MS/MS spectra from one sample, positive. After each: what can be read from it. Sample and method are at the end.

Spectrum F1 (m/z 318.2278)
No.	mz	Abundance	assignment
1	55.0548	4	C4H7+
2	56.0500	2	C3H6N+
3	81.0700	3	C6H9+
4	83.0493	3	C5H7O+
5	84.0808	4	C5H10N+
6	95.0850	2	C7H11+
7	98.0965	2	C6H12N+
8	100.0757	15	C5H10NO+
9	101.0598	14	C5H9O2+
10	105.0703	3	C8H9+
11	112.0758	3	C6H10NO+
12	118.0865	6	C5H12NO2+
13	123.1172	3	C9H15+
14	126.0915	4	C7H12NO+
15	144.1021	10	C7H14NO2+
16	165.1275	4	C11H17O+
17	182.1540	3	C11H20NO+
18	200.1641	5	C11H22NO2+
19	234.1463	2
20	264.1963	8	C16H26NO2+ loss of 3 H2O
21	266.0016	2
22	290.3069	2
23	300.2170	32	C16H30NO4+ loss of H2O
24	318.2279	100	C16H32NO5+ (precursor)
Result: Ion C16H32NO5+, likely [M+H]+ of C16H31NO5; structure open. Eluted at 2.9 min.

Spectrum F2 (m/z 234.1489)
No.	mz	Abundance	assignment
1	81.0704	6	C6H9+
2	84.0809	4	C5H10N+
3	105.0702	6	C8H9+
4	110.9752	4
5	134.0963	45	C9H12N+
6	189.0544	6
7	211.9405	7
8	225.1665	5
9	226.2541	5
10	234.1489	100	C14H20NO2+ (precursor)
Result: The ion is C14H20NO2+. Eluted at 2.8 min.

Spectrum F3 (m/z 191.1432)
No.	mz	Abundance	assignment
1	69.0702	8	C5H9+
2	79.0545	5	C6H7+
3	81.0702	14	C6H9+
4	83.0494	4	C5H7O+
5	83.0856	5	C6H11+
6	91.0542	5	C7H7+
7	93.0700	24	C7H9+ loss of C6H10O
8	95.0856	12	C7H11+ loss of C6H8O
9	105.0700	9	C8H9+ loss of C5H10O
10	107.0856	63	C8H11+ loss of C5H8O
11	109.0649	4	C7H9O+ loss of C6H10
12	109.1013	4	C8H13+ loss of C5H6O
13	119.0856	15	C9H11+ loss of C4H8O
14	121.1012	26	C9H13+ loss of C4H6O
15	123.0803	5	C8H11O+ loss of C5H8
16	131.0857	21	C10H11+ loss of C3H8O
17	133.1012	11	C10H13+ loss of C3H6O
18	135.0803	11	C9H11O+ loss of C4H8
19	135.1168	20	C10H15+ loss of C3H4O
20	145.1011	15	C11H13+ loss of C2H6O
21	147.1171	13	C11H15+ loss of C2H4O
22	149.0964	7	C10H13O+ loss of C3H6
23	149.1328	6	C11H17+ loss of C2H2O
24	163.1116	5	C11H15O+ loss of C2H4
25	163.1484	32	C12H19+ loss of CO
26	173.0711	5
27	173.1326	46	C13H17+ loss of H2O
28	191.1431	100	C13H19O+ (precursor)
Result: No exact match. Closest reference: Dihydrojasmonic Acid, CCCCCC1C(=O)CCC1CC(=O)O ([M+H-2H2O]+ 177.1274), shifted by +14.0157 (+CH2). That gives C13H19O+. Reads as one more CH2 (methylated form or homolog). Treat the relationship as a lead only. Eluted at 2.9 min.

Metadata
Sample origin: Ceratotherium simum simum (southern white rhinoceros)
MS platform: Q Exactive
Method: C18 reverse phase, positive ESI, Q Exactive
Material: feces
Health: healthy
Extract: methanol-water (1:1)
Setting: zoo
Latitude and longitude as deposited: 32.88 N, 117.23 W
Sex: female
Study: SD Zoo - Rhino fecal samples 2019
